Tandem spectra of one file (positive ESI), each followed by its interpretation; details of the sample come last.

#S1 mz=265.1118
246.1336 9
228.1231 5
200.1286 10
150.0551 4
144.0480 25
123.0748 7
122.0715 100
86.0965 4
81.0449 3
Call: The ion is C12H17N4OS+. Class: Diazines. Retention 21 s.
Peaks: m/z 122.0715 C6H8N3+; m/z 144.0480 C6H10NOS+

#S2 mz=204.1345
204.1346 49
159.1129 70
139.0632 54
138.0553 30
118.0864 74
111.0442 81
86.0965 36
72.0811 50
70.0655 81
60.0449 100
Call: Likely formula C8H17N3O3 ([M+H]+, ion C8H18N3O3+). Class: Carboxylic acids and derivatives. Retention 21 s.
Peaks: m/z 60.0449 C2H6NO+; m/z 70.0655 C4H8N+; m/z 72.0811 C4H10N+; m/z 86.0965 C5H12N+; m/z 111.0442 C6H7O2+; m/z 118.0864 C5H12NO2+; m/z 139.0632 C7H9NO2+•; m/z 159.1129 C7H15N2O2+; m/z 204.1346 C8H18N3O3+ precursor

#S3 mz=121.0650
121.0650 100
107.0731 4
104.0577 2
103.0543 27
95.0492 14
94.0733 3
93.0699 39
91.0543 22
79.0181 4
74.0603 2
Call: The ion is C8H9O+. Retention 22 s.
Peaks: m/z 79.0181 C5H3O+; m/z 91.0543 C7H7+; m/z 93.0699 C7H9+; m/z 95.0492 C6H7O+; m/z 103.0543 C8H7+; m/z 121.0650 C8H9O+ precursor

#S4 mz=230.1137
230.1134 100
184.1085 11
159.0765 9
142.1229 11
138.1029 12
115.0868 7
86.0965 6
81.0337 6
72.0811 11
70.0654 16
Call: Likely formula C9H15N3O4 ([M+H]+, ion C9H16N3O4+). Retention 24 s.
Peaks: m/z 70.0654 C4H8N+; m/z 72.0811 C4H10N+; m/z 81.0337 C5H5O+; m/z 86.0965 C5H12N+; m/z 115.0868 C5H11N2O+; m/z 138.1029 C7H12N3+; m/z 142.1229 C8H16NO+; m/z 159.0765 C6H11N2O3+; m/z 184.1085 C8H14N3O2+; m/z 230.1134 C9H16N3O4+ precursor

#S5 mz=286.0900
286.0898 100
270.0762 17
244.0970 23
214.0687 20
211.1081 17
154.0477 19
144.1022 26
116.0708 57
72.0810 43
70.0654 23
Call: The ion is C10H17NNaO7+. This ion alone may not settle the call. Retention 27 s.
Peaks: m/z 70.0654 C4H8N+; m/z 72.0810 C4H10N+; m/z 116.0708 C5H10NO2+; m/z 144.1022 C7H14NO2+; m/z 154.0477 C5H9NNaO3+; m/z 214.0687 C7H13NNaO5+; m/z 286.0898 C10H17NNaO7+ precursor

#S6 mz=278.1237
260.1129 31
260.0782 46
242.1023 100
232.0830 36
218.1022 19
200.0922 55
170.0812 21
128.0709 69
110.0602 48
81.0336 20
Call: Likely formula C11H19NO7 ([M+H]+, ion C11H20NO7+). Retention 29 s.
Peaks: m/z 81.0336 C5H5O+; m/z 110.0602 C6H8NO+; m/z 128.0709 C6H10NO2+; m/z 170.0812 C8H12NO3+; m/z 200.0922 C9H14NO4+; m/z 218.1022 C9H16NO5+; m/z 242.1023 C11H16NO5+; m/z 260.1129 C11H18NO6+

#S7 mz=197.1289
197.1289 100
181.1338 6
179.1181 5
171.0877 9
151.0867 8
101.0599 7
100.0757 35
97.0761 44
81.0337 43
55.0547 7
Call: Tentative composition C10H17N2O2+. Retention 30 s.
Peaks: m/z 55.0547 C4H7+; m/z 81.0337 C5H5O+; m/z 97.0761 C5H9N2+; m/z 100.0757 C5H10NO+; m/z 101.0599 C5H9O2+; m/z 151.0867 C8H11N2O+; m/z 179.1181 C10H15N2O+; m/z 197.1289 C10H17N2O2+ precursor

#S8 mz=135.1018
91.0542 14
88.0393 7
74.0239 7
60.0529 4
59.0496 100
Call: Likely formula C6H14O3 ([M+H]+, ion C6H15O3+). Class: Organooxygen compounds. Retention 35 s.
Peaks: m/z 59.0496 C3H7O+

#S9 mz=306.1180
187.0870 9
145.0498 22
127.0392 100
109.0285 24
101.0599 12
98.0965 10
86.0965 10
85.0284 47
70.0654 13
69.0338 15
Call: Likely formula C12H16O8 ([M+NH4]+, ion C12H20NO8+). Class: Organooxygen compounds. Retention 39 s.
Candidates for C12H16O8 [M+NH4]+, with the chance of each: 2-(2,4-dihydroxyphenoxy)-6-(hydroxymethyl)oxane-3,4,5-triol, OCC1OC(Oc2ccc(O)cc2O)C(O)C(O)C1O: 0.07; Glucosylisomaltol, CC(=O)c1occc1OC1OC(CO)C(O)C(O)C1O: 0.05; 2-(2,5-dihydroxyphenoxy)-6-(hydroxymethyl)oxane-3,4,5-triol, OCC1OC(Oc2cc(O)ccc2O)C(O)C(O)C1O: 0.03; O=c1cccc(COC2OC(CO)C(O)C(O)C2O)o1: 0.03; not listed: 0.82
Peaks: m/z 69.0338 C4H5O+; m/z 85.0284 C4H5O2+; m/z 101.0599 C5H9O2+; m/z 109.0285 C6H5O2+; m/z 127.0392 C6H7O3+; m/z 145.0498 C6H9O4+

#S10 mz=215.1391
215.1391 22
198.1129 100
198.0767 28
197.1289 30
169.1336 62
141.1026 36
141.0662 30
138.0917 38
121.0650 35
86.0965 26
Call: Likely formula C10H18N2O3 ([M+H]+, ion C10H19N2O3+). Retention 45 s.
Peaks: m/z 86.0965 C5H12N+; m/z 121.0650 C8H9O+; m/z 138.0917 C8H12NO+; m/z 141.0662 C6H9N2O2+; m/z 141.1026 C7H13N2O+; m/z 169.1336 C9H17N2O+; m/z 197.1289 C10H17N2O2+; m/z 198.1129 C10H16NO3+; m/z 215.1391 C10H19N2O3+ precursor

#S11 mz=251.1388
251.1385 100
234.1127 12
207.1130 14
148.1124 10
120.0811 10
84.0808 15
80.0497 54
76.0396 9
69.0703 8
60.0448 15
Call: The ion is C13H19N2O3+. Retention 49 s.
Peaks: m/z 60.0448 C2H6NO+; m/z 69.0703 C5H9+; m/z 76.0396 C2H6NO2+; m/z 80.0497 C5H6N+; m/z 84.0808 C5H10N+; m/z 120.0811 C8H10N+; m/z 148.1124 C10H14N+; m/z 207.1130 C11H15N2O2+; m/z 234.1127 C13H16NO3+; m/z 251.1385 C13H19N2O3+ precursor

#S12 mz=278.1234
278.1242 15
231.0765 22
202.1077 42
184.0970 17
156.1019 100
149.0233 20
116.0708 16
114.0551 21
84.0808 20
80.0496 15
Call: Likely formula C11H19NO7 ([M+H]+, ion C11H20NO7+). Class: Carboxylic acids and derivatives. Retention 49 s.
Peaks: m/z 80.0496 C5H6N+; m/z 84.0808 C5H10N+; m/z 114.0551 C5H8NO2+; m/z 116.0708 C5H10NO2+; m/z 149.0233 C8H5O3+; m/z 156.1019 C8H14NO2+; m/z 184.0970 C9H14NO3+; m/z 202.1077 C9H16NO4+; m/z 278.1242 C11H20NO7+ precursor

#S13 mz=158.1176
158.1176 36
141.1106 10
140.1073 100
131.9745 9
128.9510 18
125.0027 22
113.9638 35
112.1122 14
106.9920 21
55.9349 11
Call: The ion is C8H16NO2+. Retention 61 s.
Peaks: m/z 112.1122 C7H14N+; m/z 140.1073 C8H14NO+; m/z 158.1176 C8H16NO2+ precursor

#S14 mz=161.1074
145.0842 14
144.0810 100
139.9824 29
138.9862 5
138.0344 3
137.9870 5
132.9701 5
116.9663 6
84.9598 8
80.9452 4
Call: Likely formula C10H12N2 ([M+H]+, ion C10H13N2+). Class: Indoles and derivatives. Retention 80 s.
Candidates for C10H12N2 [M+H]+, with the chance of each: Tryptamine, NCCc1c[nH]c2ccccc12: 0.38; 1-(1H-indol-3-yl)ethanamine, CC(N)c1c[nH]c2ccccc12: 0.03; not listed: 0.59
Peaks: m/z 144.0810 C10H10N+

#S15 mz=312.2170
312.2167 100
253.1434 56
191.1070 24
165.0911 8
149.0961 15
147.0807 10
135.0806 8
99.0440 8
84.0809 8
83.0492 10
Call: Likely formula C17H30NO4 ([M]+, ion C17H30NO4+). Retention 130 s.
Candidates for C17H30NO4 [M]+, with the chance of each: C[N+](C)(C)CCOC(=O)CC1CCC(=O)C1CC=CCCO (in silico): 0.11; not listed: 0.89
Peaks: m/z 83.0492 C5H7O+; m/z 84.0809 C5H10N+; m/z 99.0440 C5H7O2+; m/z 135.0806 C9H11O+; m/z 147.0807 C10H11O+; m/z 149.0961 C10H13O+; m/z 165.0911 C10H13O2+; m/z 253.1434 C14H21O4+; m/z 312.2167 C17H30NO4+ precursor

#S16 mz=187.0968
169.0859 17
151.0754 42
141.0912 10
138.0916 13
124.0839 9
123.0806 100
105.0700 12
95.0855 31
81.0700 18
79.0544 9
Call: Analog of Azelaic acid (O=C(O)CCCCCCCC(=O)O); mass difference -2.0157, -H2. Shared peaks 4, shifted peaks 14. Ion C9H15O4+, neutral C9H14O4. Treat the relationship as a lead only. Retention 133 s.
Peaks: m/z 79.0544 C6H7+; m/z 81.0700 C6H9+; m/z 95.0855 C7H11+; m/z 105.0700 C8H9+; m/z 123.0806 C8H11O+; m/z 141.0912 C8H13O2+; m/z 151.0754 C9H11O2+; m/z 169.0859 C9H13O3+

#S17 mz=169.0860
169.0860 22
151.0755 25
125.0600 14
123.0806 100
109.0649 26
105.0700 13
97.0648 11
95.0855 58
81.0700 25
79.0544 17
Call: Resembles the [M+H]+ spectrum of Terrein (CCCC1CC(=O)C(=O)C1=O, m/z 155.0703); the precursor differs by +CH2. 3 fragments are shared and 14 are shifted. Formula C9H12O3, [M+H]+. The link is tentative. Possibly an in-source product of S16. Retention 135 s.
Peaks: m/z 79.0544 C6H7+; m/z 81.0700 C6H9+; m/z 95.0855 C7H11+; m/z 97.0648 C6H9O+; m/z 105.0700 C8H9+; m/z 109.0649 C7H9O+; m/z 123.0806 C8H11O+; m/z 125.0600 C7H9O2+; m/z 151.0755 C9H11O2+; m/z 169.0860 C9H13O3+ precursor

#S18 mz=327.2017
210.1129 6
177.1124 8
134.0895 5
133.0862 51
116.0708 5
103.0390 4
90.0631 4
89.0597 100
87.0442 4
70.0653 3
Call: The ion is C14H31O8+. Class: Organooxygen compounds. Retention 135 s.
Peaks: m/z 89.0597 C4H9O2+; m/z 103.0390 C4H7O3+; m/z 133.0862 C6H13O3+; m/z 177.1124 C8H17O4+

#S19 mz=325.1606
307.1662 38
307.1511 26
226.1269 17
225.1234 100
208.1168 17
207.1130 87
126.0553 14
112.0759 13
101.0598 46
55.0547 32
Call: C12H25N2O8+ fits the precursor and fragments; [M+H]+ of C12H24N2O8. Structure not assigned. Retention 141 s.
Peaks: m/z 55.0547 C4H7+; m/z 101.0598 C5H9O2+; m/z 112.0759 C6H10NO+; m/z 126.0553 C6H8NO2+; m/z 207.1130 C11H15N2O2+; m/z 225.1234 C11H17N2O3+; m/z 307.1511 C12H23N2O7+

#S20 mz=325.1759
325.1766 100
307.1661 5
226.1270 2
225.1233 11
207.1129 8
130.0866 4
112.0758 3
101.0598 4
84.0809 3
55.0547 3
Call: Tentative composition C16H25N2O5+. Retention 141 s.
Peaks: m/z 55.0547 C4H7+; m/z 84.0809 C5H10N+; m/z 101.0598 C5H9O2+; m/z 112.0758 C6H10NO+; m/z 130.0866 C6H12NO2+; m/z 207.1129 C11H15N2O2+; m/z 225.1233 C11H17N2O3+; m/z 307.1661 C16H23N2O4+; m/z 325.1766 C16H25N2O5+ precursor

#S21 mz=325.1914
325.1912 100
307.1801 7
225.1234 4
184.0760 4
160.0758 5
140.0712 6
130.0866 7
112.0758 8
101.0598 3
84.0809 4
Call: Formula only (level 4): ion C20H25N2O2+; adduct uncertain. Retention 145 s.
Peaks: m/z 84.0809 C5H10N+; m/z 101.0598 C5H9O2+; m/z 112.0758 C6H10NO+; m/z 130.0866 C6H12NO2+; m/z 140.0712 C7H10NO2+; m/z 160.0758 C10H10NO+; m/z 184.0760 C12H10NO+; m/z 307.1801 C20H23N2O+; m/z 325.1912 C20H25N2O2+ precursor

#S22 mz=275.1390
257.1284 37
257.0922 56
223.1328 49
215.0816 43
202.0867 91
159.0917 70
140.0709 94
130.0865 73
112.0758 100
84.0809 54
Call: Best formula C15H18N2O3 as [M+H]+; not identified further. Retention 147 s.
Peaks: m/z 84.0809 C5H10N+; m/z 112.0758 C6H10NO+; m/z 130.0865 C6H12NO2+; m/z 140.0709 C7H10NO2+; m/z 159.0917 C10H11N2+; m/z 202.0867 C12H12NO2+; m/z 215.0816 C12H11N2O2+; m/z 257.1284 C15H17N2O2+

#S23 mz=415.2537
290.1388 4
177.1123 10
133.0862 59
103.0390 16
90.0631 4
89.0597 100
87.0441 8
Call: [M+H]+ of C18H38O10. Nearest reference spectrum Nonaethylene glycol, OCCOCCOCCOCCOCCOCCOCCOCCOCCO; the fit is partial, so an isomer is as likely. Class: Organic oxygen compounds > Organooxygen compounds. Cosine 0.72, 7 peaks. Retention 151 s.
Peaks: m/z 87.0441 C4H7O2+; m/z 89.0597 C4H9O2+; m/z 133.0862 C6H13O3+; m/z 177.1123 C8H17O4+

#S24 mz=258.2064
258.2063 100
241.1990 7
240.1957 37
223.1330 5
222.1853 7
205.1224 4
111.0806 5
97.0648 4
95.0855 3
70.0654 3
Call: Likely formula C14H27NO3 ([M+H]+, ion C14H28NO3+). Retention 152 s.
Peaks: m/z 70.0654 C4H8N+; m/z 95.0855 C7H11+; m/z 97.0648 C6H9O+; m/z 111.0806 C7H11O+; m/z 222.1853 C14H24NO+; m/z 240.1957 C14H26NO2+; m/z 258.2063 C14H28NO3+ precursor

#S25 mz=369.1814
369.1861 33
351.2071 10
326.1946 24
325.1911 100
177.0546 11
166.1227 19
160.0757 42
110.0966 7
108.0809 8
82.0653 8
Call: Likely formula C21H24N2O4 ([M+H]+, ion C21H25N2O4+). Retention 154 s.
Peaks: m/z 82.0653 C5H8N+; m/z 108.0809 C7H10N+; m/z 110.0966 C7H12N+; m/z 160.0757 C10H10NO+; m/z 166.1227 C10H16NO+; m/z 177.0546 C10H9O3+; m/z 325.1911 C20H25N2O2+

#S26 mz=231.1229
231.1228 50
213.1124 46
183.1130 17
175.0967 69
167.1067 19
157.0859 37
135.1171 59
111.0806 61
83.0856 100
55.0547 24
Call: The ion is C11H19O5+. Retention 156 s.
Peaks: m/z 55.0547 C4H7+; m/z 83.0856 C6H11+; m/z 111.0806 C7H11O+; m/z 135.1171 C10H15+; m/z 157.0859 C8H13O3+; m/z 167.1067 C10H15O2+; m/z 175.0967 C8H15O4+; m/z 213.1124 C11H17O4+; m/z 231.1228 C11H19O5+ precursor

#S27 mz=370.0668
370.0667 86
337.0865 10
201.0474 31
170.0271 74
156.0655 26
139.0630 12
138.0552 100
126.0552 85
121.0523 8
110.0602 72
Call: Likely formula C15H13F2N3O4S ([M+H]+, ion C15H14F2N3O4S+). Class: Benzimidazoles. Retention 158 s.
Candidates for C15H13F2N3O4S [M+H]+, with the chance of each: COc1c(CS(=O)c2nc3ccc(OC(F)F)cc3[nH]2)[nH]ccc1=O: 0.30; COc1c(CSc2nc3cc(O)c(OC(F)F)cc3[nH]2)[nH]ccc1=O (in silico): 0.03; not listed: 0.67
Peaks: m/z 110.0602 C6H8NO+; m/z 126.0552 C6H8NO2+; m/z 138.0552 C7H8NO2+; m/z 139.0630 C7H9NO2+•; m/z 370.0667 C15H14F2N3O4S+ precursor

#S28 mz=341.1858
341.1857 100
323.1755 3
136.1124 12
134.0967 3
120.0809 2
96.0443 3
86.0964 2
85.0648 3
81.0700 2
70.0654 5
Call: Likely formula C20H24N2O3 ([M+H]+, ion C20H25N2O3+). Retention 159 s.
Candidates for C20H24N2O3 [M+H]+, with the chance of each: 3-hydroxyquinidine, C=CC1(O)CN2CCC1CC2C(O)c1ccnc2ccc(OC)cc12: 0.09; C=CC1CN2CCC1CC2C(O)C1=c2cc(OC)ccc2=NC(=O)C1: 0.08; C=CC1CN2CCC1CC2C(O)C1=C2OC2Nc2ccc(OC)cc21: 0.03; not listed: 0.80
Peaks: m/z 70.0654 C4H8N+; m/z 81.0700 C6H9+; m/z 85.0648 C5H9O+; m/z 86.0964 C5H12N+; m/z 96.0443 C5H6NO+; m/z 120.0809 C8H10N+; m/z 134.0967 C9H12N+; m/z 136.1124 C9H14N+; m/z 323.1755 C20H23N2O2+; m/z 341.1857 C20H25N2O3+ precursor

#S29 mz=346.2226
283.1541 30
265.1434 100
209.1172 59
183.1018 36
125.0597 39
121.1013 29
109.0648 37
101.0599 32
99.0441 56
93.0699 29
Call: The ion is C17H32NO6+. Retention 165 s.
Peaks: m/z 93.0699 C7H9+; m/z 99.0441 C5H7O2+; m/z 101.0599 C5H9O2+; m/z 109.0648 C7H9O+; m/z 121.1013 C9H13+; m/z 125.0597 C7H9O2+; m/z 183.1018 C10H15O3+; m/z 265.1434 C15H21O4+; m/z 283.1541 C15H23O5+

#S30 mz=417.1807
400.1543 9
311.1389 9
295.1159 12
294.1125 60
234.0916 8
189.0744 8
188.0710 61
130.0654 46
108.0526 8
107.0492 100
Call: Likely formula C25H24N2O4 ([M+H]+, ion C25H25N2O4+). Retention 193 s.
Peaks: m/z 107.0492 C7H7O+; m/z 130.0654 C9H8N+; m/z 188.0710 C11H10NO2+; m/z 234.0916 C16H12NO+; m/z 294.1125 C18H16NO3+; m/z 311.1389 C18H19N2O3+; m/z 400.1543 C25H22NO4+

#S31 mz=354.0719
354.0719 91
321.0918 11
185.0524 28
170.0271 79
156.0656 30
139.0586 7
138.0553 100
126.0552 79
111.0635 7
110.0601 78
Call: [M+H]+ of C15H13F2N3O3S. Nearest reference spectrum 4'-O-Demethyl pantoprazole sulfide, COc1c(CSc2nc3ccc(OC(F)F)cc3[nH]2)[nH]ccc1=O; the fit is partial, so an isomer is as likely. Retention 195 s.
Peaks: m/z 110.0601 C6H8NO+; m/z 126.0552 C6H8NO2+; m/z 170.0271 C7H8NO2S+; m/z 185.0524 C8H7F2N2O+; m/z 321.0918 C15H13F2N3O3+•; m/z 354.0719 C15H14F2N3O3S+ precursor

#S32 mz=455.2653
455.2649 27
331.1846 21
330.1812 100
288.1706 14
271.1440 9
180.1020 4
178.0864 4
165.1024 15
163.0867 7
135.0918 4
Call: The ion is C25H35N4O4+. Retention 195 s.
Peaks: m/z 135.0918 C8H11N2+; m/z 163.0867 C9H11N2O+; m/z 165.1024 C9H13N2O+; m/z 271.1440 C16H19N2O2+; m/z 288.1706 C16H22N3O2+; m/z 330.1812 C18H24N3O3+; m/z 455.2649 C25H35N4O4+ precursor

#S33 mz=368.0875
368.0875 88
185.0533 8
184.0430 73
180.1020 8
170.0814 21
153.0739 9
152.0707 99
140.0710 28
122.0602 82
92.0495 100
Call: Level 3: C16H15F2N3O3S | [M+H]+ | Pantoprazole sulfide or isomer | COc1ccnc(CSc2nc3cc(OC(F)F)ccc3[nH]2)c1OC. Retention 201 s.
Peaks: m/z 92.0495 C6H6N+; m/z 122.0602 C7H8NO+; m/z 152.0707 C8H10NO2+; m/z 368.0875 C16H16F2N3O3S+ precursor

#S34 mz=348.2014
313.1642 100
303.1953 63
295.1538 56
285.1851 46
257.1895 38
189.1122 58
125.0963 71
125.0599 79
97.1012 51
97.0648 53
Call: The ion is C16H30NO7+. Retention 209 s.
Peaks: m/z 97.0648 C6H9O+; m/z 97.1012 C7H13+; m/z 125.0599 C7H9O2+; m/z 125.0963 C8H13O+; m/z 189.1122 C9H17O4+; m/z 295.1538 C16H23O5+; m/z 313.1642 C16H25O6+

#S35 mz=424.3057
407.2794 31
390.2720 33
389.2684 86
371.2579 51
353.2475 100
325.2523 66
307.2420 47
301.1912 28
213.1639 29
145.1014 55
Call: The ion is C24H42NO5+. Retention 213 s.
Peaks: m/z 145.1014 C11H13+; m/z 213.1639 C16H21+; m/z 307.2420 C23H31+; m/z 325.2523 C23H33O+; m/z 353.2475 C24H33O2+; m/z 371.2579 C24H35O3+; m/z 389.2684 C24H37O4+; m/z 407.2794 C24H39O5+

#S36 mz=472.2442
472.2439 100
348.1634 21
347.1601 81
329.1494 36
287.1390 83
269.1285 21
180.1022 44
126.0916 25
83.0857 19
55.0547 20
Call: Likely formula C25H33N3O6 ([M+H]+, ion C25H34N3O6+). Class: Tetrapyrroles and derivatives. Retention 216 s.
Peaks: m/z 55.0547 C4H7+; m/z 83.0857 C6H11+; m/z 126.0916 C7H12NO+; m/z 180.1022 C10H14NO2+; m/z 269.1285 C16H17N2O2+; m/z 287.1390 C16H19N2O3+; m/z 329.1494 C18H21N2O4+; m/z 347.1601 C18H23N2O5+; m/z 472.2439 C25H34N3O6+ precursor

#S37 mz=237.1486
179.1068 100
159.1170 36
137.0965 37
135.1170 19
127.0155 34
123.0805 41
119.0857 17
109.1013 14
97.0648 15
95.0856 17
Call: The ion is C14H21O3+. Retention 220 s.
Peaks: m/z 95.0856 C7H11+; m/z 97.0648 C6H9O+; m/z 109.1013 C8H13+; m/z 119.0857 C9H11+; m/z 123.0805 C8H11O+; m/z 135.1170 C10H15+; m/z 137.0965 C9H13O+; m/z 159.1170 C12H15+; m/z 179.1068 C11H15O2+

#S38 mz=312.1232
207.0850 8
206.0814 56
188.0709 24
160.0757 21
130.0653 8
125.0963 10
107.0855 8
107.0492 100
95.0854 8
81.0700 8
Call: Likely formula C18H17NO4 ([M+H]+, ion C18H18NO4+). Retention 222 s.
Peaks: m/z 81.0700 C6H9+; m/z 95.0854 C7H11+; m/z 107.0492 C7H7O+; m/z 107.0855 C8H11+; m/z 125.0963 C8H13O+; m/z 130.0653 C9H8N+; m/z 160.0757 C10H10NO+; m/z 188.0709 C11H10NO2+; m/z 206.0814 C11H12NO3+

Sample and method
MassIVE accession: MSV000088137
